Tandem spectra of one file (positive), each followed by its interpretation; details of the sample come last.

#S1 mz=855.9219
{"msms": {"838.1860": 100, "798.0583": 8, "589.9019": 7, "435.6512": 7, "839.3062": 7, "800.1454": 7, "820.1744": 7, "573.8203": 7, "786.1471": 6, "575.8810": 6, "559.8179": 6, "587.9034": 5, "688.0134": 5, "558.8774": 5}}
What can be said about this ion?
Unknown. Eluted at 4497 s.

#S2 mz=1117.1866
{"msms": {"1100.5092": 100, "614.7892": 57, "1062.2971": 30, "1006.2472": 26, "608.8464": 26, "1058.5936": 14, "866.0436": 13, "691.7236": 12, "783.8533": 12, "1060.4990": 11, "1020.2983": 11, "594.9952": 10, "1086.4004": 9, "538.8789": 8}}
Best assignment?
No annotation. Eluted at 4583 s.

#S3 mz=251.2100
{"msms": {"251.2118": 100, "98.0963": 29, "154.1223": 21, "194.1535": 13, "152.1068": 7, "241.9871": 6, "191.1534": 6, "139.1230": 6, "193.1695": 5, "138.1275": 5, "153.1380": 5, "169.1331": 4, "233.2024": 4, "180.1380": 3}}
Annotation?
Formula C15H26N2O ([M+H]+), rings plus double bonds: 4. No structure assigned. Eluted at 5261 s.
Fragment ions: m/z 98.0963 C6H12N+; m/z 138.1275 C9H16N+; m/z 139.1230 C8H15N2+; m/z 152.1068 C9H14NO+ (loss of C6H13N); m/z 153.1380 C9H17N2+ (loss of C6H10O); m/z 154.1223 C9H16NO+ (loss of C6H11N); m/z 169.1331 C9H17N2O+ (loss of C6H10); m/z 180.1380 C11H18NO+ (loss of C4H9N); m/z 191.1534 C12H19N2+ (loss of C3H8O); m/z 193.1695 C12H21N2+ (loss of C3H6O); m/z 194.1535 C12H20NO+ (loss of C3H7N); m/z 251.2118 C15H27N2O+ precursor

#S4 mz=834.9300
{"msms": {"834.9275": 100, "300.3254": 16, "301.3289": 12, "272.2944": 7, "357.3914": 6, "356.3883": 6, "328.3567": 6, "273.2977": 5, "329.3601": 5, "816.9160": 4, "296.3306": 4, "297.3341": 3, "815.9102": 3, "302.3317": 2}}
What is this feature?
Unknown. Eluted at 4489 s.

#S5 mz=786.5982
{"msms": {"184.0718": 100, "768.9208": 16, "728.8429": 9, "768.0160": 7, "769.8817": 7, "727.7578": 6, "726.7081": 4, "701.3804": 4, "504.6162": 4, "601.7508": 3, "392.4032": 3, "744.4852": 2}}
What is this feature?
[M+H]+ of PC 36:2, C44H84NO8P (rule-based lipid annotation). Eluted at 4715 s.
Fragment ions: m/z 184.0718 C5H15NO4P+

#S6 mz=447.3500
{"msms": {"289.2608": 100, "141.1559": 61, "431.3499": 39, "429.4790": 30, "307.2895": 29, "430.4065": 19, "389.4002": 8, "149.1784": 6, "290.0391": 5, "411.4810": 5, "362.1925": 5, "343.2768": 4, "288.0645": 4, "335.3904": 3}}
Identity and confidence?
No confident match or formula. Eluted at 5112 s.

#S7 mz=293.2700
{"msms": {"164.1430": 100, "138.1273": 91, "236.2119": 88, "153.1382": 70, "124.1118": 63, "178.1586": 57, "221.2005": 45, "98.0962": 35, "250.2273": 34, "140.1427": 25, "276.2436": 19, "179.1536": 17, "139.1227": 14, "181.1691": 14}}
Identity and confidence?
C17H33N4+; most likely C17H32N4 as [M+H]+. No structure assigned. Estimated probability 0.94. Eluted at 5235 s.
Fragment ions: m/z 98.0962 C6H12N+; m/z 124.1118 C8H14N+; m/z 138.1273 C9H16N+; m/z 139.1227 C8H15N2+; m/z 140.1427 C9H18N+; m/z 153.1382 C9H17N2+; m/z 164.1430 C11H18N+; m/z 178.1586 C12H20N+; m/z 179.1536 C11H19N2+; m/z 181.1691 C11H21N2+; m/z 221.2005 C14H25N2+ (loss of C3H8N2); m/z 236.2119 C14H26N3+ (loss of C3H7N); m/z 250.2273 C15H28N3+ (loss of C2H5N); m/z 276.2436 C17H30N3+ (loss of NH3)

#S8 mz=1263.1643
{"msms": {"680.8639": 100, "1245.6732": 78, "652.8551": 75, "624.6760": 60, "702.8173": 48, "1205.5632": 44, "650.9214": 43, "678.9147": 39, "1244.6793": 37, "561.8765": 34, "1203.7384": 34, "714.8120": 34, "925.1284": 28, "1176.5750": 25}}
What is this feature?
Not annotated. Eluted at 4358 s.

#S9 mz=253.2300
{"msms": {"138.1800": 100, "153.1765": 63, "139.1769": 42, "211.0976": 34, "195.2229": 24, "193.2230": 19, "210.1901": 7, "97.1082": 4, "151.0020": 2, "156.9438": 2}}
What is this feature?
No confident match or formula. Eluted at 4856 s.

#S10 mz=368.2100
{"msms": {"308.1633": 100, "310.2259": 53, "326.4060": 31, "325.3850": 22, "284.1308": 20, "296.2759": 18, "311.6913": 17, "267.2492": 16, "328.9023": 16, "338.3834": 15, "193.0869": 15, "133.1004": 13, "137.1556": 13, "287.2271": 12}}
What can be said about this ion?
Not annotated. Eluted at 5092 s.

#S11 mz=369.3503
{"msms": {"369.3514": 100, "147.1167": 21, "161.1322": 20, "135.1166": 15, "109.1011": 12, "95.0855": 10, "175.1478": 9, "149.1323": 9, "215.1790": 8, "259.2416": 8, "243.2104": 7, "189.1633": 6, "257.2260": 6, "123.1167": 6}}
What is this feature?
The ion is C27H45+. Likely class: Steroids and steroid derivatives. Estimated probability 1.00. Eluted at 4453 s.
Fragment ions: m/z 95.0855 C7H11+; m/z 109.1011 C8H13+; m/z 123.1167 C9H15+; m/z 135.1166 C10H15+; m/z 147.1167 C11H15+; m/z 149.1323 C11H17+; m/z 161.1322 C12H17+; m/z 175.1478 C13H19+; m/z 189.1633 C14H21+; m/z 215.1790 C16H23+; m/z 243.2104 C18H27+; m/z 257.2260 C19H29+; m/z 259.2416 C19H31+; m/z 369.3514 C27H45+ precursor

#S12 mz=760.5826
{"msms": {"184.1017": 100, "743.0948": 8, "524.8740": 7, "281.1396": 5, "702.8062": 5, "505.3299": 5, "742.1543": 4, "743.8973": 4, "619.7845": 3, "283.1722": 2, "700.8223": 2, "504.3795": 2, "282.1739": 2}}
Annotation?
The ion is C42H83NO8P+. Likely class: Glycerophospholipids. Estimated probability 0.95. Eluted at 4666 s.
Fragment ions: m/z 281.1396 C15H21O5+; m/z 505.3299 C26H50O7P+

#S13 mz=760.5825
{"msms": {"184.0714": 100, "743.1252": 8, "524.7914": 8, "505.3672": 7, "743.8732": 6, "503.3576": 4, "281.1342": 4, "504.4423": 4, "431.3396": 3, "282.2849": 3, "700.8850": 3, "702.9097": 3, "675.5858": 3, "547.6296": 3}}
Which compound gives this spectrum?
phosphatidylcholine; PC 34:1; C42H82NO8P; [M+H]+. Only the total of carbons and double bonds is known. Eluted at 4790 s.
Fragment ions: m/z 505.3672 C27H54O6P+

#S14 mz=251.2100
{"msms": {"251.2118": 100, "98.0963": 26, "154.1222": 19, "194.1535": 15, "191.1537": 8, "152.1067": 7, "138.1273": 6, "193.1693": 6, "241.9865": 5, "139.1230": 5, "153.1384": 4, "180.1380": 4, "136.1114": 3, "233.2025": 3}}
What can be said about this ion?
Formula only (level 4): C15H26N2O, [M+H]+. Eluted at 5013 s.
Fragment ions: m/z 98.0963 C6H12N+; m/z 136.1114 C9H14N+; m/z 138.1273 C9H16N+; m/z 139.1230 C8H15N2+; m/z 152.1067 C9H14NO+ (loss of C6H13N); m/z 153.1384 C9H17N2+ (loss of C6H10O); m/z 154.1222 C9H16NO+ (loss of C6H11N); m/z 180.1380 C11H18NO+ (loss of C4H9N); m/z 191.1537 C12H19N2+ (loss of C3H8O); m/z 193.1693 C12H21N2+ (loss of C3H6O); m/z 194.1535 C12H20NO+ (loss of C3H7N); m/z 251.2118 C15H27N2O+ precursor

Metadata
Species: Homo sapiens
Mass spectrometer: LTQ Orbitrap Velos
Study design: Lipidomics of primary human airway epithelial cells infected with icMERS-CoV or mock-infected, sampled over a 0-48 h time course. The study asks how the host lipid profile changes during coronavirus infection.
Sample: method: lipidomics LC-MS/MS positive mode, HSS T3 column, LTQ Orbitrap Velos; time: 12 h; treatment: mock infection; material: primary human airway epithelial cells
Title: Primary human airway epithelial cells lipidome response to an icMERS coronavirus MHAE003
